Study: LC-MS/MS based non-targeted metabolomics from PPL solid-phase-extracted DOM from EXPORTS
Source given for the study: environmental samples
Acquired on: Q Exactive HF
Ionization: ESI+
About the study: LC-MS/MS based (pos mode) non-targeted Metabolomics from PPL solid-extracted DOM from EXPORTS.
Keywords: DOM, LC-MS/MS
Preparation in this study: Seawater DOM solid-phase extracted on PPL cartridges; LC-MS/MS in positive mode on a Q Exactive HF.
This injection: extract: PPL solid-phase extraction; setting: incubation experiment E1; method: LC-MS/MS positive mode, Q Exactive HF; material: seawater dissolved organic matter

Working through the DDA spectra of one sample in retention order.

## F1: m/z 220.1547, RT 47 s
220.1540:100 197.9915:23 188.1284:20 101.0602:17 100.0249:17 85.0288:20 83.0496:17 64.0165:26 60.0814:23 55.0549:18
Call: The ion is C10H22NO4+.
Chance of each structure for C10H22NO4 [M]+: 0.28 COC1OC(C)C(O)C([N+](C)(C)C)C1O; 0.04 COC1OC(C)C(O)C(O)C1[N+](C)(C)C (in silico); 0.68 other
Peak assignments: 55.0549 C4H7+; 60.0814 C3H10N+; 83.0496 C5H7O+; 85.0288 C4H5O2+; 101.0602 C5H9O2+; 188.1284 C9H18NO3+; 220.1540 C10H22NO4+ (precursor)

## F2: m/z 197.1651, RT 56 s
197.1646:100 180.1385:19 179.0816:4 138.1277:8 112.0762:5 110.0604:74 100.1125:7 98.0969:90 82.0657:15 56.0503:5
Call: The ion is C11H21N2O+.
Peak assignments: 56.0503 C3H6N+; 82.0657 C5H8N+; 98.0969 C6H12N+; 100.1125 C6H14N+; 110.0604 C6H8NO+; 112.0762 C6H10NO+; 138.1277 C9H16N+; 180.1385 C11H18NO+; 197.1646 C11H21N2O+ (precursor)

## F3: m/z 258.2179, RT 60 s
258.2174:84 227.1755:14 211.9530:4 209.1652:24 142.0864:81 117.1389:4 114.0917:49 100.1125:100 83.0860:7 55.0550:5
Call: Ion C13H28N3O2+, likely [M+H]+ of C13H27N3O2; structure open.
Peak assignments: 55.0550 C4H7+; 83.0860 C6H11+; 100.1125 C6H14N+; 114.0917 C6H12NO+; 117.1389 C6H17N2+; 142.0864 C7H12NO2+; 209.1652 C12H21N2O+; 227.1755 C12H23N2O2+; 258.2174 C13H28N3O2+ (precursor)

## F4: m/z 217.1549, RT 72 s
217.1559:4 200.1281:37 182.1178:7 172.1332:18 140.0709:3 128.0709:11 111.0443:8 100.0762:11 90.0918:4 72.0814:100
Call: Ion C10H21N2O3+, likely [M+H]+ of C10H20N2O3; structure open.
Peak assignments: 72.0814 C4H10N+; 100.0762 C5H10NO+; 111.0443 C6H7O2+; 128.0709 C6H10NO2+; 172.1332 C9H18NO2+; 182.1178 C10H16NO2+; 200.1281 C10H18NO3+; 217.1559 C10H21N2O3+ (precursor)

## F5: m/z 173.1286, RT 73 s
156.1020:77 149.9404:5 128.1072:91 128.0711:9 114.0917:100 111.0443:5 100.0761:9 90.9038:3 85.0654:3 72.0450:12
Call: Ion C8H17N2O2+, likely [M+H]+ of C8H16N2O2; structure open.
Peak assignments: 72.0450 C3H6NO+; 100.0761 C5H10NO+; 114.0917 C6H12NO+; 128.0711 C6H10NO2+; 128.1072 C7H14NO+; 156.1020 C8H14NO2+

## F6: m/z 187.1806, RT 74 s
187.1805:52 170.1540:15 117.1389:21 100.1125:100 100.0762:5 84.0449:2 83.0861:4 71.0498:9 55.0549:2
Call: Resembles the [M+H]+ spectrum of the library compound (CCCC(=O)NCCCCCN, m/z 173.1648); the precursor differs by +CH2. (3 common, 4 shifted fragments) So [M+H]+ of C10H22N2O. Reads as one more CH2 (methylated form or homolog). The formula is firmer than the structure.
Peak assignments: 71.0498 C4H7O+; 83.0861 C6H11+; 100.0762 C5H10NO+; 100.1125 C6H14N+; 117.1389 C6H17N2+; 170.1540 C10H20NO+; 187.1805 C10H23N2O+ (precursor)

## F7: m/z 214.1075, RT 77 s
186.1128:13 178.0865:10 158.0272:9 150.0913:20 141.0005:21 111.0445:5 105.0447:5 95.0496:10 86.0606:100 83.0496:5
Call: The ion is C10H16NO4+.
Peak assignments: 83.0496 C5H7O+; 86.0606 C4H8NO+; 95.0496 C6H7O+; 111.0445 C6H7O2+; 150.0913 C9H12NO+; 178.0865 C10H12NO2+; 186.1128 C9H16NO3+

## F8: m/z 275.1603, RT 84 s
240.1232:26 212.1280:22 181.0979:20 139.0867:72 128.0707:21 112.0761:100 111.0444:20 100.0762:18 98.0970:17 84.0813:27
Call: The ion is C12H23N2O5+.
Peak assignments: 84.0813 C5H10N+; 98.0970 C6H12N+; 100.0762 C5H10NO+; 111.0444 C6H7O2+; 112.0761 C6H10NO+; 128.0707 C6H10NO2+; 139.0867 C7H11N2O+; 181.0979 C9H13N2O2+; 212.1280 C11H18NO3+; 240.1232 C12H18NO4+

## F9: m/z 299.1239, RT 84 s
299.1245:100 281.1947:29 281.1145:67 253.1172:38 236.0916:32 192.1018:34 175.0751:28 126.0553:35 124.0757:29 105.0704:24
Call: The ion is C13H19N2O6+.
Peak assignments: 105.0704 C8H9+; 124.0757 C7H10NO+; 126.0553 C6H8NO2+; 175.0751 C11H11O2+; 192.1018 C11H14NO2+; 236.0916 C12H14NO4+; 281.1145 C13H17N2O5+; 299.1245 C13H19N2O6+ (precursor)

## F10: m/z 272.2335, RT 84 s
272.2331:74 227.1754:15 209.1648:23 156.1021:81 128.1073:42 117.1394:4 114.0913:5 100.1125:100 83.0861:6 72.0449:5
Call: Ion C14H30N3O2+, likely [M+H]+ of C14H29N3O2; structure open.
Peak assignments: 72.0449 C3H6NO+; 83.0861 C6H11+; 100.1125 C6H14N+; 114.0913 C6H12NO+; 117.1394 C6H17N2+; 128.1073 C7H14NO+; 156.1021 C8H14NO2+; 209.1648 C12H21N2O+; 227.1754 C12H23N2O2+; 272.2331 C14H30N3O2+ (precursor)

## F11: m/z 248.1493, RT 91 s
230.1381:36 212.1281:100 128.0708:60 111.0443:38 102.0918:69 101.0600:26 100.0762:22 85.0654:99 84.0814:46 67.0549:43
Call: Ion C11H22NO5+, likely [M+H]+ of C11H21NO5; structure open.
Peak assignments: 67.0549 C5H7+; 84.0814 C5H10N+; 85.0654 C5H9O+; 100.0762 C5H10NO+; 101.0600 C5H9O2+; 102.0918 C5H12NO+; 111.0443 C6H7O2+; 128.0708 C6H10NO2+; 212.1281 C11H18NO3+

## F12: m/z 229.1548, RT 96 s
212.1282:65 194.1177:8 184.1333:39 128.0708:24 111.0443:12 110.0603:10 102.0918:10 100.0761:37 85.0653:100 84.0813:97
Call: The ion is C11H21N2O3+.
Peak assignments: 84.0813 C5H10N+; 85.0653 C5H9O+; 100.0761 C5H10NO+; 102.0918 C5H12NO+; 110.0603 C6H8NO+; 111.0443 C6H7O2+; 128.0708 C6H10NO2+; 184.1333 C10H18NO2+; 194.1177 C11H16NO2+; 212.1282 C11H18NO3+

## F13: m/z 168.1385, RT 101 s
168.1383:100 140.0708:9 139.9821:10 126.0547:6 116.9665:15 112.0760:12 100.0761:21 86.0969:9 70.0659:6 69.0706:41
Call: The ion is C10H18NO+.
Peak assignments: 69.0706 C5H9+; 70.0659 C4H8N+; 86.0969 C5H12N+; 100.0761 C5H10NO+; 112.0760 C6H10NO+; 168.1383 C10H18NO+ (precursor)

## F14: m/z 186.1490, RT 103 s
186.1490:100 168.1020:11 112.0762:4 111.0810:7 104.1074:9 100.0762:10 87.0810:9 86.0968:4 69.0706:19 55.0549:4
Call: The ion is C10H20NO2+. Possibly formed in the source.
Peak assignments: 55.0549 C4H7+; 69.0706 C5H9+; 86.0968 C5H12N+; 87.0810 C5H11O+; 100.0762 C5H10NO+; 104.1074 C5H14NO+; 111.0810 C7H11O+; 112.0762 C6H10NO+; 186.1490 C10H20NO2+ (precursor)

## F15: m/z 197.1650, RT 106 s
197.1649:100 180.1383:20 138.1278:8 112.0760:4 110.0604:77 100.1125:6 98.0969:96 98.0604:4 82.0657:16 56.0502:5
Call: The ion is C11H21N2O+.
Peak assignments: 56.0502 C3H6N+; 82.0657 C5H8N+; 98.0604 C5H8NO+; 98.0969 C6H12N+; 100.1125 C6H14N+; 110.0604 C6H8NO+; 138.1278 C9H16N+; 180.1383 C11H18NO+; 197.1649 C11H21N2O+ (precursor)

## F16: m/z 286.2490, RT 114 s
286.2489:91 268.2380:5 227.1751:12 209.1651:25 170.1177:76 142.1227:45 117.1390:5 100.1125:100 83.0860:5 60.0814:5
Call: Tentative composition C15H32N3O2+.
Peak assignments: 60.0814 C3H10N+; 83.0860 C6H11+; 100.1125 C6H14N+; 117.1390 C6H17N2+; 142.1227 C8H16NO+; 170.1177 C9H16NO2+; 209.1651 C12H21N2O+; 286.2489 C15H32N3O2+ (precursor)

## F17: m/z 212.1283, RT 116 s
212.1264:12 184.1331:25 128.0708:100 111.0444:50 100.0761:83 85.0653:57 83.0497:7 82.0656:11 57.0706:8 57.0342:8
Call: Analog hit: Alaremycin 2 | CC(=O)NC(C)C(=O)CCC(=O)O | [M+H-H2O]+ | delta +42.0470 | +C3H6. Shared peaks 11, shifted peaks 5. That gives C11H18NO3+. The link is tentative.
Peak assignments: 57.0706 C4H9+; 82.0656 C5H8N+; 83.0497 C5H7O+; 85.0653 C5H9O+; 100.0761 C5H10NO+; 111.0444 C6H7O2+; 128.0708 C6H10NO2+; 184.1331 C10H18NO2+; 212.1264 C11H18NO3+ (precursor)

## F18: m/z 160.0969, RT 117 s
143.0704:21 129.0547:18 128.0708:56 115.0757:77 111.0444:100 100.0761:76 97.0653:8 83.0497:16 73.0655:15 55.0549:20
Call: Ion C7H14NO3+, likely [M+H]+ of C7H13NO3; structure open.
Peak assignments: 55.0549 C4H7+; 73.0655 C4H9O+; 83.0497 C5H7O+; 97.0653 C6H9O+; 100.0761 C5H10NO+; 111.0444 C6H7O2+; 115.0757 C6H11O2+; 128.0708 C6H10NO2+; 129.0547 C6H9O3+; 143.0704 C7H11O3+

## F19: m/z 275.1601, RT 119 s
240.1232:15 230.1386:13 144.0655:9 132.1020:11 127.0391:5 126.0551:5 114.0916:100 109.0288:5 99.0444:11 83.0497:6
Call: The ion is C12H23N2O5+.
Peak assignments: 83.0497 C5H7O+; 99.0444 C5H7O2+; 109.0288 C6H5O2+; 114.0916 C6H12NO+; 126.0551 C6H8NO2+; 127.0391 C6H7O3+; 132.1020 C6H14NO2+; 144.0655 C6H10NO3+; 230.1386 C11H20NO4+; 240.1232 C12H18NO4+

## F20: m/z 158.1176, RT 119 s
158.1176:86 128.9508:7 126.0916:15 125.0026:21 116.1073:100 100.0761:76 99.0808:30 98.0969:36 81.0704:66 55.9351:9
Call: The ion is C8H16NO2+.
Peak assignments: 81.0704 C6H9+; 98.0969 C6H12N+; 99.0808 C6H11O+; 100.0761 C5H10NO+; 116.1073 C6H14NO+; 126.0916 C7H12NO+; 158.1176 C8H16NO2+ (precursor)
